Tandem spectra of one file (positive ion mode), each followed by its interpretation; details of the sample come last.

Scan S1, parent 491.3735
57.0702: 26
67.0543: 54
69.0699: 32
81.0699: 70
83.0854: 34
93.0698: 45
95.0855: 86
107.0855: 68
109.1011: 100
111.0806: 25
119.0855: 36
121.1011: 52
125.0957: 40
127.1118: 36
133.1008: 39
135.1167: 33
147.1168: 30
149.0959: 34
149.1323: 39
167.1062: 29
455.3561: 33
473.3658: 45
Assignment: Level 3: related to the [M+H-H2O]+ ion of Panaxatriol, CC1(C)CCCC(C)(C2CCC3(C)C2C(O)CC2C4(C)CCC(O)C(C)(C)C4C(O)CC23C)O1, with +O2 (+31.9898 Da). That gives C30H51O5+. The scaffold is a hypothesis. RT 7.7 min.
Fragment ions: m/z 57.0702 C4H9+; m/z 67.0543 C5H7+; m/z 69.0699 C5H9+; m/z 81.0699 C6H9+; m/z 83.0854 C6H11+; m/z 93.0698 C7H9+; m/z 95.0855 C7H11+; m/z 107.0855 C8H11+; m/z 109.1011 C8H13+; m/z 119.0855 C9H11+; m/z 127.1118 C8H15O+; m/z 133.1008 C10H13+; m/z 135.1167 C10H15+; m/z 147.1168 C11H15+; m/z 149.1323 C11H17+; m/z 167.1062 C10H15O2+

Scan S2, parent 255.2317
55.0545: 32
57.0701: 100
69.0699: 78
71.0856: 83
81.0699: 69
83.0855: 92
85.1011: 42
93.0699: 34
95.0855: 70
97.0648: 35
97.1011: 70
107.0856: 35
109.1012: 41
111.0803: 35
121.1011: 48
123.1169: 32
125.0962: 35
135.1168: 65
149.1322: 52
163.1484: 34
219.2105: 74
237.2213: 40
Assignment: Composition C16H31O2+; not identified further. Class: Fatty Acyls. RT 7.9 min.
Fragment ions: m/z 55.0545 C4H7+; m/z 57.0701 C4H9+; m/z 69.0699 C5H9+; m/z 71.0856 C5H11+; m/z 81.0699 C6H9+; m/z 83.0855 C6H11+; m/z 85.1011 C6H13+; m/z 93.0699 C7H9+; m/z 95.0855 C7H11+; m/z 97.0648 C6H9O+; m/z 97.1011 C7H13+; m/z 107.0856 C8H11+; m/z 109.1012 C8H13+; m/z 111.0803 C7H11O+; m/z 123.1169 C9H15+; m/z 135.1168 C10H15+; m/z 219.2105 C16H27+ loss of 2 H2O; m/z 237.2213 C16H29O+ loss of H2O

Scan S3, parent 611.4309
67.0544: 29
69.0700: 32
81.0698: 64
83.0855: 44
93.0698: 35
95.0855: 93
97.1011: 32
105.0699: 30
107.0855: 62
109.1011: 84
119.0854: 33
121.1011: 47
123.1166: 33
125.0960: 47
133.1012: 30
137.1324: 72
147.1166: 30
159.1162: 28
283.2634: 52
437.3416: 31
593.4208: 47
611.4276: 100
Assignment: Best ion formula, uncertain: C38H59O6+. RT 7.9 min.
Fragment ions: m/z 67.0544 C5H7+; m/z 69.0700 C5H9+; m/z 81.0698 C6H9+; m/z 83.0855 C6H11+; m/z 93.0698 C7H9+; m/z 95.0855 C7H11+; m/z 97.1011 C7H13+; m/z 105.0699 C8H9+; m/z 107.0855 C8H11+; m/z 109.1011 C8H13+; m/z 119.0854 C9H11+; m/z 123.1166 C9H15+; m/z 133.1012 C10H13+; m/z 137.1324 C10H17+; m/z 147.1166 C11H15+; m/z 159.1162 C12H15+; m/z 283.2634 C18H35O2+; m/z 437.3416 C30H45O2+; m/z 593.4208 C38H57O5+ loss of H2O; m/z 611.4276 C38H59O6+ precursor

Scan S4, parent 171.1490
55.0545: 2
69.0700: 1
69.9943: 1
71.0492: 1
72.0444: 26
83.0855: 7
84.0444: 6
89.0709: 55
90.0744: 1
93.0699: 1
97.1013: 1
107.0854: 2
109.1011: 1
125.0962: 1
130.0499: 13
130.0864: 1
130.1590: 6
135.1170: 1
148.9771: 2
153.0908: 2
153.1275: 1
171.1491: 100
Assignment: Likely formula C9H18N2O ([M+H]+, ion C9H19N2O+). RT 7.9 min.
Ranked candidates for C9H18N2O [M+H]+: 3-Cyclohexyl-1,1-dimethylurea, CN(C)C(=O)NC1CCCCC1, p=0.14; none of these, p=0.86
Fragment ions: m/z 55.0545 C4H7+; m/z 72.0444 C3H6NO+ loss of C6H13N; m/z 83.0855 C6H11+ loss of C3H8N2O; m/z 84.0444 C4H6NO+ loss of C5H13N; m/z 89.0709 C3H9N2O+ loss of C6H10; m/z 171.1491 C9H19N2O+ precursor

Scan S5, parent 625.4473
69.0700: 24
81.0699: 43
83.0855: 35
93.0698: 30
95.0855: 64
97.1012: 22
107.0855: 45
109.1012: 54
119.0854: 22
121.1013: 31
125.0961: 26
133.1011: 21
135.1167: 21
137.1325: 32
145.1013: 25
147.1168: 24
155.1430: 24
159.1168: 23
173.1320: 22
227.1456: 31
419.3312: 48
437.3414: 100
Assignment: Composition C39H61O6+; not identified further. RT 7.9 min.
Fragment ions: m/z 69.0700 C5H9+; m/z 81.0699 C6H9+; m/z 83.0855 C6H11+; m/z 93.0698 C7H9+; m/z 95.0855 C7H11+; m/z 97.1012 C7H13+; m/z 107.0855 C8H11+; m/z 109.1012 C8H13+; m/z 119.0854 C9H11+; m/z 133.1011 C10H13+; m/z 135.1167 C10H15+; m/z 137.1325 C10H17+; m/z 145.1013 C11H13+; m/z 147.1168 C11H15+; m/z 155.1430 C10H19O+; m/z 159.1168 C12H15+; m/z 173.1320 C13H17+; m/z 419.3312 C30H43O+; m/z 437.3414 C30H45O2+

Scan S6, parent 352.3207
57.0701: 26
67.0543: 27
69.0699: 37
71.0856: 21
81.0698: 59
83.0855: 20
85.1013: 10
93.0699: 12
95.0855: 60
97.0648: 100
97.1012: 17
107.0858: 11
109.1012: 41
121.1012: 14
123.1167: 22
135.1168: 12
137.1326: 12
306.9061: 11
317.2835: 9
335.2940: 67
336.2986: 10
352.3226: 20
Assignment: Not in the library, but it fragments like FA 18:1 amide offset by +70.0419 = +C4H6O. Ion C22H42NO2+, neutral C22H41NO2. The formula is firmer than the structure. RT 7.9 min.
Fragment ions: m/z 57.0701 C4H9+; m/z 67.0543 C5H7+; m/z 69.0699 C5H9+; m/z 71.0856 C5H11+; m/z 81.0698 C6H9+; m/z 83.0855 C6H11+; m/z 85.1013 C6H13+; m/z 93.0699 C7H9+; m/z 95.0855 C7H11+; m/z 97.0648 C6H9O+; m/z 97.1012 C7H13+; m/z 107.0858 C8H11+; m/z 109.1012 C8H13+; m/z 123.1167 C9H15+; m/z 135.1168 C10H15+; m/z 317.2835 C22H37O+ loss of H2O + NH3; m/z 335.2940 C22H39O2+ loss of NH3; m/z 352.3226 C22H42NO2+ precursor

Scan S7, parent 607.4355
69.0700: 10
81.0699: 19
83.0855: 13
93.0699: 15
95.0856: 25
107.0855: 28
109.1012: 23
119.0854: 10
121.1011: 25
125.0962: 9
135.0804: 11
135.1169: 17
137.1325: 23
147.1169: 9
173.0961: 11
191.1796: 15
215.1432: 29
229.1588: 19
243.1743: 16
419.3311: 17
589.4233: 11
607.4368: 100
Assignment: Best ion formula, uncertain: C39H59O5+. Another ion of the same compound would help confirm this. RT 7.9 min.
Fragment ions: m/z 69.0700 C5H9+; m/z 81.0699 C6H9+; m/z 83.0855 C6H11+; m/z 93.0699 C7H9+; m/z 95.0856 C7H11+; m/z 107.0855 C8H11+; m/z 109.1012 C8H13+; m/z 119.0854 C9H11+; m/z 135.0804 C9H11O+; m/z 135.1169 C10H15+; m/z 137.1325 C10H17+; m/z 147.1169 C11H15+; m/z 173.0961 C12H13O+; m/z 191.1796 C14H23+; m/z 215.1432 C15H19O+; m/z 229.1588 C16H21O+; m/z 243.1743 C17H23O+; m/z 419.3311 C30H43O+; m/z 589.4233 C39H57O4+ loss of H2O; m/z 607.4368 C39H59O5+ precursor

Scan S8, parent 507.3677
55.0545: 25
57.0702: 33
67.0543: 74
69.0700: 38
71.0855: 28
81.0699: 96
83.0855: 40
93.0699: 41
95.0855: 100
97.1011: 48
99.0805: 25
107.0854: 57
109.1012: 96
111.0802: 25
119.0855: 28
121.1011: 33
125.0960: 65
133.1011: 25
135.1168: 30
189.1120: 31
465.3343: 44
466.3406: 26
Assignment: Best ion formula, uncertain: C30H51O6+. RT 8.0 min.
Fragment ions: m/z 55.0545 C4H7+; m/z 57.0702 C4H9+; m/z 67.0543 C5H7+; m/z 69.0700 C5H9+; m/z 71.0855 C5H11+; m/z 81.0699 C6H9+; m/z 83.0855 C6H11+; m/z 93.0699 C7H9+; m/z 95.0855 C7H11+; m/z 97.1011 C7H13+; m/z 99.0805 C6H11O+; m/z 107.0854 C8H11+; m/z 109.1012 C8H13+; m/z 111.0802 C7H11O+; m/z 119.0855 C9H11+; m/z 133.1011 C10H13+; m/z 135.1168 C10H15+; m/z 189.1120 C9H17O4+

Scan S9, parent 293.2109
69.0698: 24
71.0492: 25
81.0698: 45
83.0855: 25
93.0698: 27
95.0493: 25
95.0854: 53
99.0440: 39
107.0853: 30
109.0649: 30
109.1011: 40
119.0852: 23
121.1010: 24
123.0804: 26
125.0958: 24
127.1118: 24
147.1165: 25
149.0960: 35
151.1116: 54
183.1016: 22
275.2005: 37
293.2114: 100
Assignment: Composition C18H29O3+; not identified further. RT 8.0 min.
Fragment ions: m/z 69.0698 C5H9+; m/z 71.0492 C4H7O+; m/z 81.0698 C6H9+; m/z 83.0855 C6H11+; m/z 93.0698 C7H9+; m/z 95.0493 C6H7O+; m/z 95.0854 C7H11+; m/z 99.0440 C5H7O2+; m/z 107.0853 C8H11+; m/z 109.0649 C7H9O+; m/z 109.1011 C8H13+; m/z 119.0852 C9H11+; m/z 123.0804 C8H11O+; m/z 127.1118 C8H15O+; m/z 147.1165 C11H15+; m/z 149.0960 C10H13O+; m/z 151.1116 C10H15O+; m/z 183.1016 C10H15O3+; m/z 275.2005 C18H27O2+ loss of H2O; m/z 293.2114 C18H29O3+ precursor

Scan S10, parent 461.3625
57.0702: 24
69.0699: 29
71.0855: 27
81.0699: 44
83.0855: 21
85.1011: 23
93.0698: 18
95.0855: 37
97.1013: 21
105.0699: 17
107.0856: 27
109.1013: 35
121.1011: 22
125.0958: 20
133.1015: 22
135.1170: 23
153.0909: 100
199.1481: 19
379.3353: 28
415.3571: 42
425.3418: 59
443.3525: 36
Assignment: Composition C29H49O4+; not identified further. Class: Steroids and steroid derivatives. RT 8.0 min.
Fragment ions: m/z 57.0702 C4H9+; m/z 69.0699 C5H9+; m/z 71.0855 C5H11+; m/z 81.0699 C6H9+; m/z 83.0855 C6H11+; m/z 85.1011 C6H13+; m/z 93.0698 C7H9+; m/z 95.0855 C7H11+; m/z 97.1013 C7H13+; m/z 105.0699 C8H9+; m/z 107.0856 C8H11+; m/z 109.1013 C8H13+; m/z 133.1015 C10H13+; m/z 135.1170 C10H15+; m/z 153.0909 C9H13O2+; m/z 199.1481 C15H19+; m/z 379.3353 C28H43+ loss of CH6O4; m/z 415.3571 C28H47O2+ loss of CH2O2; m/z 425.3418 C29H45O2+ loss of 2 H2O; m/z 443.3525 C29H47O3+ loss of H2O

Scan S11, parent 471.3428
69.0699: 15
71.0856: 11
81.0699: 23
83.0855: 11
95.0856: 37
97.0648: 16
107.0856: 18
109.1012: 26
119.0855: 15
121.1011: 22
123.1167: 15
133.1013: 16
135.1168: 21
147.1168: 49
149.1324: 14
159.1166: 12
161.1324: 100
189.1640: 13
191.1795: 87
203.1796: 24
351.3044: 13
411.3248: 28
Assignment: The ion is best explained as C25H47N2O6+. RT 8.0 min.
Fragment ions: m/z 69.0699 C5H9+; m/z 71.0856 C5H11+; m/z 81.0699 C6H9+; m/z 83.0855 C6H11+; m/z 95.0856 C7H11+; m/z 97.0648 C6H9O+; m/z 107.0856 C8H11+; m/z 109.1012 C8H13+; m/z 119.0855 C9H11+; m/z 123.1167 C9H15+; m/z 133.1013 C10H13+; m/z 135.1168 C10H15+; m/z 147.1168 C11H15+; m/z 149.1324 C11H17+; m/z 159.1166 C12H15+; m/z 161.1324 C12H17+; m/z 189.1640 C14H21+; m/z 191.1795 C14H23+; m/z 203.1796 C15H23+

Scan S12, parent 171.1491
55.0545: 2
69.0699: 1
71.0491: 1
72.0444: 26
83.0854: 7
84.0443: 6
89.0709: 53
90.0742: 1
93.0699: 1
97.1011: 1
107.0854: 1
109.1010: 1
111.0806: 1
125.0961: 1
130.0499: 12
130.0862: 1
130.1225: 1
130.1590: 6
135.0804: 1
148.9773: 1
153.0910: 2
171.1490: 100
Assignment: Likely formula C9H18N2O ([M+H]+, ion C9H19N2O+). RT 8.0 min.
Ranked candidates for C9H18N2O [M+H]+: 3-Cyclohexyl-1,1-dimethylurea, CN(C)C(=O)NC1CCCCC1, p=0.14; none of these, p=0.86
Fragment ions: m/z 55.0545 C4H7+; m/z 72.0444 C3H6NO+ loss of C6H13N; m/z 83.0854 C6H11+ loss of C3H8N2O; m/z 84.0443 C4H6NO+ loss of C5H13N; m/z 89.0709 C3H9N2O+ loss of C6H10; m/z 171.1490 C9H19N2O+ precursor

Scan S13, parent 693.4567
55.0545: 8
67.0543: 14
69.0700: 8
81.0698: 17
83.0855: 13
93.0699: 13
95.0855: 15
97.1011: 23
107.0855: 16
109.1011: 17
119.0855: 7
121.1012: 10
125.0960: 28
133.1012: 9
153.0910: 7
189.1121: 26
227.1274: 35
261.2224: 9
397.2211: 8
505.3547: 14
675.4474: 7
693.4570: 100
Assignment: Level 4: C39H64O10 | [M+H]+. RT 8.1 min.
Fragment ions: m/z 55.0545 C4H7+; m/z 67.0543 C5H7+; m/z 69.0700 C5H9+; m/z 81.0698 C6H9+; m/z 83.0855 C6H11+; m/z 93.0699 C7H9+; m/z 95.0855 C7H11+; m/z 97.1011 C7H13+; m/z 107.0855 C8H11+; m/z 109.1011 C8H13+; m/z 119.0855 C9H11+; m/z 133.1012 C10H13+; m/z 153.0910 C9H13O2+; m/z 189.1121 C9H17O4+; m/z 227.1274 C12H19O4+; m/z 397.2211 C21H33O7+; m/z 675.4474 C39H63O9+ loss of H2O; m/z 693.4570 C39H65O10+ precursor

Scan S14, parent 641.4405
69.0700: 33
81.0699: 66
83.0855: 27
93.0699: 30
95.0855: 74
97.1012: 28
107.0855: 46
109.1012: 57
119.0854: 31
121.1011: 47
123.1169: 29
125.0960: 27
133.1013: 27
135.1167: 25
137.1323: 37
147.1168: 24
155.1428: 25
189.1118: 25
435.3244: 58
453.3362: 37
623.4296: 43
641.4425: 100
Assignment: Best ion formula, uncertain: C39H61O7+. RT 8.2 min.
Fragment ions: m/z 69.0700 C5H9+; m/z 81.0699 C6H9+; m/z 83.0855 C6H11+; m/z 93.0699 C7H9+; m/z 95.0855 C7H11+; m/z 97.1012 C7H13+; m/z 107.0855 C8H11+; m/z 109.1012 C8H13+; m/z 119.0854 C9H11+; m/z 123.1169 C9H15+; m/z 133.1013 C10H13+; m/z 135.1167 C10H15+; m/z 137.1323 C10H17+; m/z 147.1168 C11H15+; m/z 155.1428 C10H19O+; m/z 189.1118 C9H17O4+; m/z 435.3244 C30H43O2+; m/z 453.3362 C30H45O3+; m/z 623.4296 C39H59O6+ loss of H2O; m/z 641.4425 C39H61O7+ precursor

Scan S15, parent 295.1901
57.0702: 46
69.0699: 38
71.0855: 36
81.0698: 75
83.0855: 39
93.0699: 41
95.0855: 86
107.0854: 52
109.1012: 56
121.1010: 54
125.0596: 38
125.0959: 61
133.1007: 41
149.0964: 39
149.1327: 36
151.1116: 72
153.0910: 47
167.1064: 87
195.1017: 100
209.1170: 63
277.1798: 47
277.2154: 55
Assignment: Composition C17H27O4+; not identified further. RT 8.2 min.
Fragment ions: m/z 57.0702 C4H9+; m/z 69.0699 C5H9+; m/z 71.0855 C5H11+; m/z 81.0698 C6H9+; m/z 83.0855 C6H11+; m/z 93.0699 C7H9+; m/z 95.0855 C7H11+; m/z 107.0854 C8H11+; m/z 109.1012 C8H13+; m/z 125.0596 C7H9O2+; m/z 133.1007 C10H13+; m/z 149.0964 C10H13O+; m/z 149.1327 C11H17+; m/z 151.1116 C10H15O+; m/z 153.0910 C9H13O2+; m/z 167.1064 C10H15O2+; m/z 195.1017 C11H15O3+; m/z 209.1170 C12H17O3+ loss of C5H10O; m/z 277.1798 C17H25O3+ loss of H2O

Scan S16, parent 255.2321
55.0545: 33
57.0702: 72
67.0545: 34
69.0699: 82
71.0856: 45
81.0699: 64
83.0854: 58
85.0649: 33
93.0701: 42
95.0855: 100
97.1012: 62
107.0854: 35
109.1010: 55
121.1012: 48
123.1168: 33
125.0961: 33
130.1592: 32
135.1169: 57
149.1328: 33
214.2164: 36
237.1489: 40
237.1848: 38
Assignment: Composition C16H31O2+; not identified further. Class: Fatty Acyls. RT 8.3 min.
Fragment ions: m/z 55.0545 C4H7+; m/z 57.0702 C4H9+; m/z 67.0545 C5H7+; m/z 69.0699 C5H9+; m/z 71.0856 C5H11+; m/z 81.0699 C6H9+; m/z 83.0854 C6H11+; m/z 85.0649 C5H9O+; m/z 93.0701 C7H9+; m/z 95.0855 C7H11+; m/z 97.1012 C7H13+; m/z 107.0854 C8H11+; m/z 109.1010 C8H13+; m/z 123.1168 C9H15+; m/z 135.1169 C10H15+

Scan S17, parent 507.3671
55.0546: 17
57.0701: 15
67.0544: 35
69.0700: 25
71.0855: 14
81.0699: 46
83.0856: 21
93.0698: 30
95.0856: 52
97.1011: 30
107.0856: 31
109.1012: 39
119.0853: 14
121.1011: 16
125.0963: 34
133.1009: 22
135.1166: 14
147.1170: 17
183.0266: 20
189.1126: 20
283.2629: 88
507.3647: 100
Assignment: Best ion formula, uncertain: C30H51O6+. RT 8.3 min.
Fragment ions: m/z 55.0546 C4H7+; m/z 57.0701 C4H9+; m/z 67.0544 C5H7+; m/z 69.0700 C5H9+; m/z 71.0855 C5H11+; m/z 81.0699 C6H9+; m/z 83.0856 C6H11+; m/z 93.0698 C7H9+; m/z 95.0856 C7H11+; m/z 97.1011 C7H13+; m/z 107.0856 C8H11+; m/z 109.1012 C8H13+; m/z 119.0853 C9H11+; m/z 133.1009 C10H13+; m/z 135.1166 C10H15+; m/z 147.1170 C11H15+; m/z 189.1126 C9H17O4+; m/z 283.2629 C18H35O2+; m/z 507.3647 C30H51O6+ precursor

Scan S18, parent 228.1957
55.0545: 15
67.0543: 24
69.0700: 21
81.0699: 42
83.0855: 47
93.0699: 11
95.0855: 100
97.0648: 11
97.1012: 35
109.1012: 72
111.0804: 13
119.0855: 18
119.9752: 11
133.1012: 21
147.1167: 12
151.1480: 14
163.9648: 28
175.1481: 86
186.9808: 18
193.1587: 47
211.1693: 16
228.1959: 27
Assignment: Composition C13H26NO2+; not identified further. RT 8.3 min.
Fragment ions: m/z 55.0545 C4H7+; m/z 67.0543 C5H7+; m/z 69.0700 C5H9+; m/z 81.0699 C6H9+; m/z 83.0855 C6H11+; m/z 93.0699 C7H9+; m/z 95.0855 C7H11+; m/z 97.0648 C6H9O+; m/z 97.1012 C7H13+; m/z 109.1012 C8H13+; m/z 111.0804 C7H11O+; m/z 119.0855 C9H11+; m/z 133.1012 C10H13+ loss of C3H13NO2; m/z 147.1167 C11H15+ loss of C2H11NO2; m/z 151.1480 C11H19+ loss of C2H7NO2; m/z 175.1481 C13H19+ loss of 2 H2O + NH3; m/z 193.1587 C13H21O+ loss of H2O + NH3; m/z 211.1693 C13H23O2+ loss of NH3; m/z 228.1959 C13H26NO2+ precursor

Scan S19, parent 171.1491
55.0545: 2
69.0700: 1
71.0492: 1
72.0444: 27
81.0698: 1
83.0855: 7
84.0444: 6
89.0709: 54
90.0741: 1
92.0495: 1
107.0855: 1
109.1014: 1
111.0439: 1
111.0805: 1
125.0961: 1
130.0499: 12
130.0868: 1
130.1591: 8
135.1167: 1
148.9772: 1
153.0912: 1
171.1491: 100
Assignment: Likely formula C9H18N2O ([M+H]+, ion C9H19N2O+). RT 8.3 min.
Ranked candidates for C9H18N2O [M+H]+: 3-Cyclohexyl-1,1-dimethylurea, CN(C)C(=O)NC1CCCCC1, p=0.14; none of these, p=0.86
Fragment ions: m/z 72.0444 C3H6NO+ loss of C6H13N; m/z 83.0855 C6H11+ loss of C3H8N2O; m/z 84.0444 C4H6NO+ loss of C5H13N; m/z 89.0709 C3H9N2O+ loss of C6H10; m/z 171.1491 C9H19N2O+ precursor

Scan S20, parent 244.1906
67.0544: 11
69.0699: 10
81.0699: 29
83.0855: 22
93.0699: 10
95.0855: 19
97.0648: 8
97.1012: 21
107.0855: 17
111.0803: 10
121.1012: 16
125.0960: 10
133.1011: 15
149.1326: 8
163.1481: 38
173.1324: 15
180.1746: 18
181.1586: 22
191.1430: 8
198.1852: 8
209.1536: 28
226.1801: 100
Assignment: Composition C13H26NO3+; not identified further. RT 8.3 min.
Fragment ions: m/z 67.0544 C5H7+; m/z 69.0699 C5H9+; m/z 81.0699 C6H9+; m/z 83.0855 C6H11+; m/z 93.0699 C7H9+; m/z 95.0855 C7H11+; m/z 97.0648 C6H9O+; m/z 97.1012 C7H13+; m/z 107.0855 C8H11+; m/z 111.0803 C7H11O+; m/z 133.1011 C10H13+; m/z 149.1326 C11H17+ loss of C2H9NO3; m/z 163.1481 C12H19+ loss of CH7NO3; m/z 173.1324 C13H17+ loss of H9NO3; m/z 180.1746 C12H22N+ loss of CH2O2 + H2O; m/z 181.1586 C12H21O+ loss of CH5NO2; m/z 191.1430 C13H19O+ loss of 2 H2O + NH3; m/z 198.1852 C12H24NO+ loss of CH2O2; m/z 209.1536 C13H21O2+ loss of H2O + NH3; m/z 226.1801 C13H24NO2+ loss of H2O

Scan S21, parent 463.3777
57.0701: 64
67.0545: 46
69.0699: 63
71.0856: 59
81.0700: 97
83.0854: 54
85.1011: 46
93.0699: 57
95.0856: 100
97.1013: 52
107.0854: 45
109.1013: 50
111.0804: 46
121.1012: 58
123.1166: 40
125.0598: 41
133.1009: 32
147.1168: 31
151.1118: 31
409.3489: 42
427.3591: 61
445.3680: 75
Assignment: Composition C29H51O4+; not identified further. RT 8.4 min.
Fragment ions: m/z 57.0701 C4H9+; m/z 67.0545 C5H7+; m/z 69.0699 C5H9+; m/z 71.0856 C5H11+; m/z 81.0700 C6H9+; m/z 83.0854 C6H11+; m/z 85.1011 C6H13+; m/z 93.0699 C7H9+; m/z 95.0856 C7H11+; m/z 97.1013 C7H13+; m/z 107.0854 C8H11+; m/z 109.1013 C8H13+; m/z 111.0804 C7H11O+; m/z 123.1166 C9H15+; m/z 125.0598 C7H9O2+; m/z 133.1009 C10H13+; m/z 147.1168 C11H15+; m/z 151.1118 C10H15O+; m/z 445.3680 C29H49O3+ loss of H2O

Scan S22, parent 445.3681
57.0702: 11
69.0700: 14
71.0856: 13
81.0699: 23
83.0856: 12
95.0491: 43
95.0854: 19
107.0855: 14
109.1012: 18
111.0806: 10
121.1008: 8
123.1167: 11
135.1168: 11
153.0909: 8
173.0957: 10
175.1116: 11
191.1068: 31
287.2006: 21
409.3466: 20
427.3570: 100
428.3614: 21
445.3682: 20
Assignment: Likely formula C29H48O3 ([M+H]+, ion C29H49O3+). RT 8.5 min.
Fragment ions: m/z 57.0702 C4H9+; m/z 69.0700 C5H9+; m/z 71.0856 C5H11+; m/z 81.0699 C6H9+; m/z 83.0856 C6H11+; m/z 95.0491 C6H7O+; m/z 95.0854 C7H11+; m/z 107.0855 C8H11+; m/z 109.1012 C8H13+; m/z 111.0806 C7H11O+; m/z 123.1167 C9H15+; m/z 135.1168 C10H15+; m/z 153.0909 C9H13O2+; m/z 173.0957 C12H13O+; m/z 175.1116 C12H15O+; m/z 191.1068 C12H15O2+; m/z 287.2006 C19H27O2+; m/z 409.3466 C29H45O+ loss of 2 H2O; m/z 427.3570 C29H47O2+ loss of H2O; m/z 445.3682 C29H49O3+ precursor

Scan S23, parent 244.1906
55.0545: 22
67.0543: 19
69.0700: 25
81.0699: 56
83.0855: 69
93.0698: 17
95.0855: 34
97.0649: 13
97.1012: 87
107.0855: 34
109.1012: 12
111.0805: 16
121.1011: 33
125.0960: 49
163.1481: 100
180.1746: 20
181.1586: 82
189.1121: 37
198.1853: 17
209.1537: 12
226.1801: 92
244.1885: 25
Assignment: Composition C13H26NO3+; not identified further. RT 8.5 min.
Fragment ions: m/z 55.0545 C4H7+; m/z 67.0543 C5H7+; m/z 69.0700 C5H9+; m/z 81.0699 C6H9+; m/z 83.0855 C6H11+; m/z 93.0698 C7H9+; m/z 95.0855 C7H11+; m/z 97.0649 C6H9O+; m/z 97.1012 C7H13+; m/z 107.0855 C8H11+; m/z 109.1012 C8H13+; m/z 111.0805 C7H11O+; m/z 163.1481 C12H19+ loss of CH7NO3; m/z 180.1746 C12H22N+ loss of CH2O2 + H2O; m/z 181.1586 C12H21O+ loss of CH5NO2; m/z 198.1853 C12H24NO+ loss of CH2O2; m/z 209.1537 C13H21O2+ loss of H2O + NH3; m/z 226.1801 C13H24NO2+ loss of H2O; m/z 244.1885 C13H26NO3+ precursor

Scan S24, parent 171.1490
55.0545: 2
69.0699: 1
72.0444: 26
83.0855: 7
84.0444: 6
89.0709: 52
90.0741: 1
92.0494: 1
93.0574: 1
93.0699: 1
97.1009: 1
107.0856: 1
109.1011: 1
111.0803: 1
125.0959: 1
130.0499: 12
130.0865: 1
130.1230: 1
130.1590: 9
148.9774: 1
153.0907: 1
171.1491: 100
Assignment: Likely formula C9H18N2O ([M+H]+, ion C9H19N2O+). RT 8.5 min.
Ranked candidates for C9H18N2O [M+H]+: 3-Cyclohexyl-1,1-dimethylurea, CN(C)C(=O)NC1CCCCC1, p=0.14; none of these, p=0.86
Fragment ions: m/z 55.0545 C4H7+; m/z 72.0444 C3H6NO+ loss of C6H13N; m/z 83.0855 C6H11+ loss of C3H8N2O; m/z 84.0444 C4H6NO+ loss of C5H13N; m/z 89.0709 C3H9N2O+ loss of C6H10; m/z 171.1491 C9H19N2O+ precursor

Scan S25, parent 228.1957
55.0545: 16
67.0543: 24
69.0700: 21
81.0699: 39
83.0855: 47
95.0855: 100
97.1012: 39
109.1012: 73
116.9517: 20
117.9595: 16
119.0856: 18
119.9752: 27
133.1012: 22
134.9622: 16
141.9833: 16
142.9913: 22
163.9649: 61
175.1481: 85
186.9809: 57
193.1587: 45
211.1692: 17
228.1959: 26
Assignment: Composition C13H26NO2+; not identified further. RT 8.6 min.
Fragment ions: m/z 55.0545 C4H7+; m/z 67.0543 C5H7+; m/z 69.0700 C5H9+; m/z 81.0699 C6H9+; m/z 83.0855 C6H11+; m/z 95.0855 C7H11+; m/z 97.1012 C7H13+; m/z 109.1012 C8H13+; m/z 119.0856 C9H11+; m/z 133.1012 C10H13+ loss of C3H13NO2; m/z 175.1481 C13H19+ loss of 2 H2O + NH3; m/z 193.1587 C13H21O+ loss of H2O + NH3; m/z 211.1692 C13H23O2+ loss of NH3; m/z 228.1959 C13H26NO2+ precursor

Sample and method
Source given for the study: built environment
MS platform: Q Exactive
Study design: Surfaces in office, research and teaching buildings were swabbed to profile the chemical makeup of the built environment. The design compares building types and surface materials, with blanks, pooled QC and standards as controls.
Run details: extract: 50% ethanol; method: C18 positive ESI Q Exactive Plus
Dataset: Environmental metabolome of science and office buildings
Keywords: built environment
MassIVE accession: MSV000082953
